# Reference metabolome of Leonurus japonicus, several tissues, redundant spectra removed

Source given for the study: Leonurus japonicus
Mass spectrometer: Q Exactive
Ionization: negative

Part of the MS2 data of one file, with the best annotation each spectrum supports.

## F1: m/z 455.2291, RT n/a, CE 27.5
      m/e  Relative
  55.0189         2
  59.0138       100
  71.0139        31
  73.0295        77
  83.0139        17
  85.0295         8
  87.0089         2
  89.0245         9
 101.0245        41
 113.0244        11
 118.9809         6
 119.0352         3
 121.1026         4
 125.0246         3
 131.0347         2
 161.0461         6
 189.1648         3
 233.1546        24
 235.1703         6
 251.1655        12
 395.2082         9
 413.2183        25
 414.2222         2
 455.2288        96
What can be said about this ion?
C23H35O9-; most likely C23H36O9 as [M-H]-. No structure assigned.
Peak formulas, by exact mass: 455.2288 = C23H35O9- precursor; 413.2183 = C21H33O8-; 395.2082 = C21H31O7-; 251.1655 = C15H23O3-; 235.1703 = C15H23O2-; 233.1546 = C15H21O2-; 161.0461 = C6H9O5-; 113.0244 = C5H5O3-; 101.0245 = C4H5O3-; 89.0245 = C3H5O3-; 85.0295 = C4H5O2-; 83.0139 = C4H3O2-; 73.0295 = C3H5O2-; 71.0139 = C3H3O2-; 59.0138 = C2H3O2-

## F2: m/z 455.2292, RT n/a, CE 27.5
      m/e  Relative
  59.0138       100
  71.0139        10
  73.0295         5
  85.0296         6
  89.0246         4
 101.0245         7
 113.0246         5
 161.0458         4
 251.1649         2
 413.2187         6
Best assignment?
Tentative composition C23H35O9-.
Peak formulas, by exact mass: 413.2187 = C21H33O8-; 161.0458 = C6H9O5-; 113.0246 = C5H5O3-; 101.0245 = C4H5O3-; 85.0296 = C4H5O2-; 73.0295 = C3H5O2-; 71.0139 = C3H3O2-; 59.0138 = C2H3O2-

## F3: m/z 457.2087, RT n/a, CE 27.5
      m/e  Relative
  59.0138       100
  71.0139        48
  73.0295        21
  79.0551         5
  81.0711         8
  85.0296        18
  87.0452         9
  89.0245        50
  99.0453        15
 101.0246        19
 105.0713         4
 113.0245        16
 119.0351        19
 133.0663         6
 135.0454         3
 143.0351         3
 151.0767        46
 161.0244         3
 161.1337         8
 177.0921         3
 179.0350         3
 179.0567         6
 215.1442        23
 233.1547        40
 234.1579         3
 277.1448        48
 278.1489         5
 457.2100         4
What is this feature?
C22H33O10-; most likely C22H34O10 as [M-H]-. No structure assigned.
Peak formulas, by exact mass: 457.2100 = C22H33O10- precursor; 277.1448 = C16H21O4-; 233.1547 = C15H21O2-; 215.1442 = C15H19O-; 179.0567 = C6H11O6-; 161.1337 = C12H17-; 151.0767 = C9H11O2-; 133.0663 = C9H9O-; 119.0351 = C4H7O4-; 113.0245 = C5H5O3-; 101.0246 = C4H5O3-; 99.0453 = C5H7O2-; 89.0245 = C3H5O3-; 87.0452 = C4H7O2-; 85.0296 = C4H5O2-; 81.0711 = C6H9-; 79.0551 = C6H7-; 73.0295 = C3H5O2-; 71.0139 = C3H3O2-; 59.0138 = C2H3O2-

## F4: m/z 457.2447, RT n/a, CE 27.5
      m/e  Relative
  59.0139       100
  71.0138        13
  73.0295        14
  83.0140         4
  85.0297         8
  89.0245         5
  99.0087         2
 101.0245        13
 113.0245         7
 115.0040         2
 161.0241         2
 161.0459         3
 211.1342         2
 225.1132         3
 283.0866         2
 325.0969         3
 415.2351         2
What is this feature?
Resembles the [M+HCOO]- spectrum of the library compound (CC1=CC2C(CC1OC1OC(CO)C(O)C(O)C1O)C(C)CC(=O)C2C(C)C, m/z 443.2287); the precursor differs by +CH2. Likely C22H36O7, observed as [M+HCOO]-. Suggests one more CH2 (methylated form or homolog). The formula is firmer than the structure.
Peak formulas, by exact mass: 161.0459 = C6H9O5-; 113.0245 = C5H5O3-; 101.0245 = C4H5O3-; 89.0245 = C3H5O3-; 85.0297 = C4H5O2-; 83.0140 = C4H3O2-; 73.0295 = C3H5O2-; 71.0138 = C3H3O2-; 59.0139 = C2H3O2-

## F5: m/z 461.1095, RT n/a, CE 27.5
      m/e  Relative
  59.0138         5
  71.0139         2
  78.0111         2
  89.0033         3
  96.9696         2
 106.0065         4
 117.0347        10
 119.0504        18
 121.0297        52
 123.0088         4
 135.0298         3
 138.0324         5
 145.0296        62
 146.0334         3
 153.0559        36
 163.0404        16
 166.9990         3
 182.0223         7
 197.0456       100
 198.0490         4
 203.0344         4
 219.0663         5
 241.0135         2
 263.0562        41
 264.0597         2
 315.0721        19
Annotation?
Ion formula C22H21O11-; adduct and structure open.
Peak formulas, by exact mass: 315.0721 = C13H15O9-; 263.0562 = C13H11O6-; 219.0663 = C12H11O4-; 197.0456 = C9H9O5-; 163.0404 = C9H7O3-; 153.0559 = C8H9O3-; 145.0296 = C9H5O2-; 121.0297 = C7H5O2-; 119.0504 = C8H7O-; 117.0347 = C8H5O-; 59.0138 = C2H3O2-

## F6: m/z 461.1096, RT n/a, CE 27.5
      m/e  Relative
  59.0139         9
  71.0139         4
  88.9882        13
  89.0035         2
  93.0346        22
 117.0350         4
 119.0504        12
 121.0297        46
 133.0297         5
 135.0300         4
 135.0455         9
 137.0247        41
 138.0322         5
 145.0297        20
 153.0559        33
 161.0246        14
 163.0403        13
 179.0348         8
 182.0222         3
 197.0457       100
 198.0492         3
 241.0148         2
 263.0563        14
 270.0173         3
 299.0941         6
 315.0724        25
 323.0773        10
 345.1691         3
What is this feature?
C22H21O11-; most likely C22H22O11 as [M-H]-. No structure assigned.
Peak formulas, by exact mass: 323.0773 = C15H15O8-; 315.0724 = C13H15O9-; 263.0563 = C13H11O6-; 197.0457 = C9H9O5-; 179.0348 = C9H7O4-; 163.0403 = C9H7O3-; 161.0246 = C9H5O3-; 153.0559 = C8H9O3-; 145.0297 = C9H5O2-; 137.0247 = C7H5O3-; 135.0455 = C8H7O2-; 135.0300 = C4H7O5-; 133.0297 = C8H5O2-; 121.0297 = C7H5O2-; 119.0504 = C8H7O-; 93.0346 = C6H5O-; 88.9882 = C2HO4-; 59.0139 = C2H3O2-

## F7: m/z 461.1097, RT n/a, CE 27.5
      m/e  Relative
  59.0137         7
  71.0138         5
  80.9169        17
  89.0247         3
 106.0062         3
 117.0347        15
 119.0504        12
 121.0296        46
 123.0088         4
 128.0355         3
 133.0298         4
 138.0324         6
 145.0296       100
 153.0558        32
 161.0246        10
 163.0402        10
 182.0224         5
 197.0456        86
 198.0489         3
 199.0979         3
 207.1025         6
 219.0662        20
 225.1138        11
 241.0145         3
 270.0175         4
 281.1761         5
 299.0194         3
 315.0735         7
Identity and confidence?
C22H21O11-; most likely C22H22O11 as [M-H]-. No structure assigned.
Peak formulas, by exact mass: 315.0735 = C13H15O9-; 219.0662 = C12H11O4-; 207.1025 = C12H15O3-; 197.0456 = C9H9O5-; 163.0402 = C9H7O3-; 161.0246 = C9H5O3-; 153.0558 = C8H9O3-; 145.0296 = C9H5O2-; 121.0296 = C7H5O2-; 119.0504 = C8H7O-; 117.0347 = C8H5O-; 71.0138 = C3H3O2-; 59.0137 = C2H3O2-

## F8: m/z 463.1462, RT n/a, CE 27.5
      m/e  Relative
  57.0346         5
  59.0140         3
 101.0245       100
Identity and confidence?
Ion formula C19H27O13-; adduct and structure open. Class: Prenol lipids.
Peak formulas, by exact mass: 101.0245 = C4H5O3-; 57.0346 = C3H5O-
